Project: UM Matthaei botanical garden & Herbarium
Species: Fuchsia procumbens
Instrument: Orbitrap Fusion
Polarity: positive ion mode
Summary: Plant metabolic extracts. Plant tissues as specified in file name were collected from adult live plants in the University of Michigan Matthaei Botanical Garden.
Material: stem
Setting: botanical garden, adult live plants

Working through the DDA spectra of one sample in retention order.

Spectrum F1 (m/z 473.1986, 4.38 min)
108.946 26
115.039 46 C5H7O3+
133.049 32
162.091 92
203.054 30
204.101 118
217.101 32 C17H13+
249.145 60 C13H22NaO3+
265.077 30
288.121 29
311.146 797 C14H24NaO6+ (loss of C6H10O5)
337.153 94
348.170 28
393.399 29
473.198 999 precursor
What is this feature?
Likely formula C20H34O11 ([M+Na]+, ion C20H34NaO11+).
Candidates for C20H34O11 [M+Na]+, with the chance of each: CC(CC=CCC(C)C(CC(=O)O)OC1OC(CO)C(O)C(O)C1O)C(O)CC(=O)O (0.12); none of these (0.88)

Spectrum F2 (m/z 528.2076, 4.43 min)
50.909 36
91.909 47
137.060 999 C8H9O2+
151.039 657 C8H7O3+
181.086 120 C10H13O3+
213.766 49
307.180 52
331.118 149 C18H19O6+ (loss of C6H15NO6)
Annotation?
Likely formula C24H30O12 ([M+NH4]+, ion C24H34NO12+).

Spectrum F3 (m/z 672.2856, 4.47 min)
129.148 44
137.060 154 C8H9O2+
140.117 45
145.050 46 C6H9O4+
151.075 178 C9H11O2+
163.075 850 C10H11O2+
177.091 957 C11H13O2+
189.091 89 C12H13O2+
195.102 68 C11H15O3+
221.117 462 C13H17O3+
255.103 58
285.111 81 C17H17O4+
287.126 255 C17H19O4+
313.143 345 C19H21O4+
331.154 999 C19H23O5+
343.154 141 C20H23O5+
539.306 66
What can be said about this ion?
Likely formula C31H42O15 ([M+NH4]+, ion C31H46NO15+). Class: 2-arylbenzofuran flavonoids.
Candidates for C31H42O15 [M+NH4]+, with the chance of each: COc1cc(C2Oc3c(OC)cc(CCCO)cc3C2COC2OC(COC3OCC(O)(CO)C3O)C(O)C(O)C2O)ccc1O (0.08); COc1cc(C2Oc3c(OC)cc(CCCO)cc3C2COC2OC(COC3OCC(O)C(O)C3O)C(O)C(O)C2O)ccc1O (in silico) (0.05); none of these (0.87)

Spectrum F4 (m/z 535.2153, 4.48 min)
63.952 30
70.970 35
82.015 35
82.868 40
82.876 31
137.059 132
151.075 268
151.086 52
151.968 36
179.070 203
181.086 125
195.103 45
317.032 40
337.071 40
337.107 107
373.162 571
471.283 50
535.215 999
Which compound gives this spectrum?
No confident match or formula.

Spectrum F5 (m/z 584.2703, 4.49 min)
146.190 59
187.823 69
233.116 134 C14H17O3+
249.111 999 C14H17O4+
251.128 72 C14H19O4+
337.053 101
337.087 105
337.127 90 C17H21O7+
337.176 110
337.301 68
357.133 392
375.145 135 C20H23O7+
384.048 77
490.957 69
493.051 78
574.210 74
Identity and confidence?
Likely formula C28H38O12 ([M+NH4]+, ion C28H42NO12+).
Candidates for C28H38O12 [M+NH4]+, with the chance of each: COc1cc(C2c3c(cc(OC)c(O)c3OC)CC(CO)C2COC2OC(C)C(O)C(O)C2O)cc(OC)c1O (0.29); COc1cc2c(c(OC)c1O)C(c1cc(OC)c(OC)c(OC)c1)C(COC1OCC(O)C(O)C1O)C(CO)C2 (0.18); COc1cc(C2c3cc(OC)c(O)c(OC)c3CC(CO)C2COC2OC(C)C(O)C(O)C2O)cc(OC)c1O (0.09); COc1cc(C2c3c(cc(OC)c(O)c3OC)CC(COC3OC(C)C(O)C(O)C3O)C2CO)cc(OC)c1O (0.03); none of these (0.41)

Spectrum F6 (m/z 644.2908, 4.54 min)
62.074 22
94.044 24
167.070 90 C9H11O3+
181.086 210 C10H13O3+
189.091 226 C12H13O2+
207.101 51 C12H15O3+
285.112 68 C17H17O4+
308.882 27
315.123 80 C18H19O5+
317.138 160 C18H21O5+
329.138 60 C19H21O5+
343.153 252 C20H23O5+
359.147 42 C20H23O6+
360.156 162 C20H24O6+•
361.118 49
361.164 999 C20H25O6+
373.162 46
435.201 672 C23H31O8+
Which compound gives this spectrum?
Likely formula C30H42O14 ([M+NH4]+, ion C30H46NO14+).
Candidates for C30H42O14 [M+NH4]+, with the chance of each: COc1cc(C2Oc3c(OC)cc(CCCO)cc3C2COC2OC(CO)C(O)C(O)C2O)cc(OC)c1OC(CO)CO (0.34); none of these (0.66)

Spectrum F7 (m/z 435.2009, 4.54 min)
158.997 121
161.060 139 C10H9O2+
163.076 159 C10H11O2+
167.070 363 C9H11O3+
181.086 999 C10H13O3+
189.091 798 C12H13O2+
207.102 206 C12H15O3+
253.087 130
283.097 130
283.133 132 C18H19O3+ (loss of C5H12O5)
285.111 381 C17H17O4+ (loss of C6H14O4)
311.128 138
315.123 175 C18H19O5+ (loss of C5H12O3)
317.137 281 C18H21O5+ (loss of C5H10O3)
343.156 166
346.140 243 C19H22O6+•
360.156 948 C20H24O6+•
361.164 495 C20H25O6+ (loss of C3H6O2)
Best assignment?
Ion formula C23H31O8+; adduct and structure open.

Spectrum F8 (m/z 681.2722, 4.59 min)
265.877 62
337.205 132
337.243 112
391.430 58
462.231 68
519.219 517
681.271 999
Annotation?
No confident match or formula.

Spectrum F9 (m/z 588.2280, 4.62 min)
167.070 999 C9H11O3+
181.049 153 C9H9O4+
193.086 68 C11H13O3+
211.096 246 C11H15O4+
Which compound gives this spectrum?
Likely formula C26H34O14 ([M+NH4]+, ion C26H38NO14+).

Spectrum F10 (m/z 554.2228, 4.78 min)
137.060 255 C8H9O2+
163.075 456 C10H11O2+
175.075 607 C11H11O2+
205.085 81 C12H13O3+
235.096 999 C13H15O4+
261.314 69
285.110 328
325.108 72
327.122 708 C19H19O5+
341.140 96 C20H21O5+
345.134 456 C19H21O6+
355.951 86
357.133 122 C20H21O6+ (loss of C6H15NO6)
Identity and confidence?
Likely formula C26H32O12 ([M+NH4]+, ion C26H36NO12+).
Candidates for C26H32O12 [M+NH4]+, with the chance of each: COc1cc(C2Oc3c(OC)cc(CCC(=O)O)cc3C2COC2OC(CO)C(O)C(O)C2O)ccc1O (in silico) (0.08); 1-Hydroxypinoresinol 1-O-glucoside, COc1cc(C2OCC3(OC4OC(CO)C(O)C(O)C4O)C(c4ccc(O)c(OC)c4)OCC23)ccc1O (0.06); none of these (0.86)

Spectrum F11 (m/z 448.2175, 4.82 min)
125.060 77 C7H9O2+
143.070 153 C7H11O3+
145.101 81 C11H13+
147.117 63 C11H15+
163.111 652 C11H15O+
173.096 238 C12H13O+
181.122 56 C11H17O2+
187.111 126 C13H15O+
189.128 52 C13H17O+
191.106 340 C12H15O2+
205.122 133 C13H17O2+
215.106 182 C14H15O2+
227.127 66 C12H19O4+
233.117 999 C14H17O3+
251.127 212 C14H19O4+ (loss of C6H15NO6)
269.138 285 C14H21O5+ (loss of C6H13NO5)
287.056 55
337.254 99
What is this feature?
Likely formula C20H30O10 ([M+NH4]+, ion C20H34NO10+).
Candidates for C20H30O10 [M+NH4]+, with the chance of each: CC(C=CC(=O)O)=CC=CCC(OC1OC(CO)C(O)C(O)C1O)C(C)CC(=O)O (0.41); none of these (0.59)

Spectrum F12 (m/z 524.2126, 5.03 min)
73.029 32
97.029 29
137.059 225 C8H9O2+
146.060 29
163.075 417 C10H11O2+
175.075 493 C11H11O2+
191.071 50 C11H11O3+
205.086 115 C12H13O3+
213.130 29
217.086 72 C13H13O3+
235.096 999 C13H15O4+
285.112 154 C17H17O4+
327.122 385 C19H19O5+ (loss of C6H15NO6)
337.220 56
337.257 48
341.137 175 C20H21O5+ (loss of C5H13NO6)
345.133 260 C19H21O6+ (loss of C6H13NO5)
357.134 78 C20H21O6+ (loss of C5H13NO5)
Annotation?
Likely formula C25H30O11 ([M+NH4]+, ion C25H34NO11+).

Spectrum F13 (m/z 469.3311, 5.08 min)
95.086 374 C7H11+
107.086 362 C8H11+
119.085 455 C9H11+
173.132 486 C13H17+
175.148 373 C13H19+
185.132 438 C14H17+
187.148 979 C14H19+
189.163 527 C14H21+
199.148 513 C15H19+
201.164 999 C15H21+
203.143 435 C14H19O+
205.158 855 C14H21O+
213.164 389 C16H21+
219.174 573 C15H23O+
405.314 843 C29H41O+ (loss of CH2O2 + H2O)
423.326 768 C29H43O2+ (loss of CH2O2)
451.321 419 C30H43O3+ (loss of H2O)
469.331 915 precursor
What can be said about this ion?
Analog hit: Asiatic Acid | CC1CCC2(C(=O)O)CCC3(C)C(=CCC4C5(C)CC(O)C(O)C(C)(CO)C5CCC43C)C2C1C | [M+H-H2O]+ | delta -2.0157 | -H2. (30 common, 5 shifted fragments) That gives C30H45O4+. The formula is firmer than the structure.

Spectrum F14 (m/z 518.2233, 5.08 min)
69.034 250 C4H5O+
85.029 413 C4H5O2+
85.065 349 C5H9O+
87.044 252 C4H7O2+
97.029 343 C5H5O2+
105.034 112 C7H5O+
115.039 999 C5H7O3+
123.044 948 C7H7O2+
127.039 181 C6H7O3+
133.050 910 C5H9O4+
145.049 533 C6H9O4+
150.076 107 C5H12NO4+
163.061 90 C6H11O5+
181.086 71 C10H13O3+
189.091 113 C12H13O2+
303.159 89 C18H23O4+
337.251 123
337.289 86
Which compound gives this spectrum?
Likely formula C23H32O12 ([M+NH4]+, ion C23H36NO12+).

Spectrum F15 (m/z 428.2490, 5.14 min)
69.034 176 C4H5O+
85.029 319 C4H5O2+
87.044 278 C4H7O2+
97.029 374 C5H5O2+
115.039 953 C5H7O3+
127.039 140 C6H7O3+
133.049 999 C5H9O4+
145.049 414 C6H9O4+
150.076 152 C5H12NO4+
163.060 141 C6H11O5+
222.231 50
337.289 216
337.331 96
Annotation?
Likely formula C18H34O10 ([M+NH4]+, ion C18H38NO10+).

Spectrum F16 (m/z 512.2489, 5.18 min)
81.070 46 C6H9+
95.086 57 C7H11+
107.086 174 C8H11+
163.039 148 C9H7O3+
163.075 52 C10H11O2+
175.075 57 C11H11O2+
177.055 112 C10H9O3+
195.065 68 C10H11O4+
203.070 44 C12H11O3+
213.090 120 C14H13O2+
221.081 67 C12H13O4+
227.106 108 C15H15O2+
233.080 390 C13H13O4+
235.097 60 C13H15O4+
255.137 999 C17H19O2+
283.101 49
283.133 905
315.159 281 C19H23O4+ (loss of C6H15NO6)
What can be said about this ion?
Likely formula C25H34O10 ([M+NH4]+, ion C25H38NO10+).

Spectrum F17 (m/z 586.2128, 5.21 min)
53.003 33
72.066 42
85.029 135 C4H5O2+
91.055 999 C7H7+
97.029 92 C5H5O2+
145.049 74 C6H9O4+
245.080 66 C14H13O4+
337.260 80
337.298 121
337.367 46
412.838 42
Identity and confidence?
Likely formula C26H32O14 ([M+NH4]+, ion C26H36NO14+).

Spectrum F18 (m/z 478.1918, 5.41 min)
93.070 59 C7H9+
99.044 31
109.065 37
121.065 59 C8H9O+
135.080 47 C9H11O+
137.096 49 C9H13O+
147.116 52 C11H15+
153.091 39
157.101 35
171.117 40
175.111 36
189.127 100 C13H17O+
199.112 73 C14H15O+
207.138 186 C13H19O2+
217.122 467 C14H17O2+
235.133 999 C14H19O3+
253.143 326 C14H21O4+
339.143 73 C17H23O7+ (loss of C3H9NO5)
What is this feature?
Ion formula probably C20H32NO12+.

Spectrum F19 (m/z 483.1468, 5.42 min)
63.999 18
76.986 19
92.969 22
97.106 23
127.000 90 C3H4NaO4+
231.136 80 C13H20NaO2+
275.126 196 C14H20NaO4+
291.157 149 C15H24NaO4+ (loss of C5H4O8)
293.137 49 C14H22NaO5+ (loss of C6H6O7)
335.145 681 C16H24NaO6+ (loss of C4H4O6)
337.270 43
337.314 98
353.158 57
379.135 311 C17H24NaO8+ (loss of C3H4O4)
395.169 60
397.147 78 C17H26NaO9+ (loss of C3H2O3)
439.158 211 C19H28NaO10+ (loss of CO2)
483.147 999 precursor
What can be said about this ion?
Likely formula C20H28O12 ([M+Na]+, ion C20H28NaO12+).

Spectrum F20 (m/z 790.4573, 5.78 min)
85.029 130 C4H5O2+
145.048 107
152.873 51
253.195 320 C19H25+
255.211 111 C19H27+
256.104 54 C8H18NO8+
271.205 999 C19H27O+
273.221 136 C19H29O+
289.216 480 C19H29O2+
323.141 63
337.388 131
395.294 353 C27H39O2+
413.304 470 C27H41O3+
431.316 219 C27H43O4+
433.258 80 C25H37O6+
451.267 165 C25H39O7+
613.321 86 C31H49O12+ (loss of C8H19NO3)
745.785 115
What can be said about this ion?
Likely formula C39H64O15 ([M+NH4]+, ion C39H68NO15+). Class: Steroids and steroid derivatives.

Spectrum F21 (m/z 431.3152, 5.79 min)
82.026 28
85.065 68 C5H9O+
94.922 25
253.194 243 C19H25+ (loss of C8H18O4)
259.115 37
271.205 672 C19H27O+ (loss of C8H16O3)
289.183 53
289.215 999 C19H29O2+ (loss of C8H14O2)
395.294 44 C27H39O2+ (loss of 2 H2O)
431.313 53 precursor
Identity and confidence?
Ion formula C27H43O4+; adduct and structure open.

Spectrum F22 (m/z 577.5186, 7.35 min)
55.055 94 C4H7+
57.071 336 C4H9+
67.055 130 C5H7+
69.071 164 C5H9+
71.086 237 C5H11+
81.070 225 C6H9+
83.086 265 C6H11+
85.102 185 C6H13+
95.086 439 C7H11+
97.101 171 C7H13+
109.101 163 C8H13+
111.117 75 C8H15+
121.101 150 C9H13+
123.117 72 C9H15+
135.117 83 C10H15+
265.253 72 C18H33O+
563.313 67
577.518 999 precursor
What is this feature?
Ion formula C37H69O4+; adduct and structure open.

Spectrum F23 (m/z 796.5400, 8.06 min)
57.071 341 C4H9+
87.044 293 C4H7O2+
89.060 999 C4H9O2+
121.065 106 C8H9O+
131.070 125 C6H11O3+
133.086 856 C6H13O3+
147.080 96 C10H11O+
165.091 101 C10H13O2+
175.097 49 C8H15O4+
177.112 270 C8H17O4+
184.073 134 C9H12O4+•
191.106 60 C12H15O2+
209.117 47 C12H17O3+
221.138 57 C10H21O5+
233.190 300 C16H25O+
277.216 453 C18H29O2+
321.242 77 C20H33O3+
796.540 65 precursor
Which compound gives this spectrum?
Likely formula C40H74O14 ([M+NH4]+, ion C40H78NO14+).
Candidates for C40H74O14 [M+NH4]+, with the chance of each: Triton X-100.13, CC(C)(C)CC(C)(C)c1ccc(OCCOCCOCCOCCOCCOCCOCCOCCOCCOCCOCCOCCOCCO)cc1 (0.48); CCCCCCCCc1ccc(OCCOCCOCCOCCOCCOCCOCCOCCOCCOCCOCCOCCOCCO)cc1 (0.15); none of these (0.37)
